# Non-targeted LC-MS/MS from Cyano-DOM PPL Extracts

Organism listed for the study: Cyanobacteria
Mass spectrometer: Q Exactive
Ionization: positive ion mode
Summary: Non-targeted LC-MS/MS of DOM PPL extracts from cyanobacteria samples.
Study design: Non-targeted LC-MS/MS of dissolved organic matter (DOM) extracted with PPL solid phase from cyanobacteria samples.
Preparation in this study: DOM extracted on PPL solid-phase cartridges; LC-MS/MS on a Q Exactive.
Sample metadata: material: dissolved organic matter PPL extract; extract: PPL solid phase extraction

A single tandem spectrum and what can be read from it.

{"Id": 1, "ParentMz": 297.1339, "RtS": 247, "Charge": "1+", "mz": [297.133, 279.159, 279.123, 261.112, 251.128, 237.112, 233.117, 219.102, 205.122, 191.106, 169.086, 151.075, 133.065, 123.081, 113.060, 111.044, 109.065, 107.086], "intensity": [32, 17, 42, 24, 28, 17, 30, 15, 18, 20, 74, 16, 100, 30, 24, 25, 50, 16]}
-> Composition C15H21O6+; not identified further. Confidence 1.00.
Assigned peaks: m/z 107.086 C8H11+; m/z 109.065 C7H9O+; m/z 111.044 C6H7O2+; m/z 113.060 C6H9O2+; m/z 123.081 C8H11O+; m/z 133.065 C9H9O+; m/z 151.075 C9H11O2+; m/z 169.086 C9H13O3+; m/z 191.106 C12H15O2+; m/z 205.122 C13H17O2+ (loss of C2H4O4); m/z 219.102 C13H15O3+ (loss of C2H6O3); m/z 233.117 C14H17O3+ (loss of CH2O2 + H2O); m/z 237.112 C13H17O4+ (loss of C2H4O2); m/z 251.128 C14H19O4+ (loss of CH2O2); m/z 261.112 C15H17O4+ (loss of 2 H2O); m/z 279.123 C15H19O5+ (loss of H2O); m/z 297.133 C15H21O6+ (precursor)
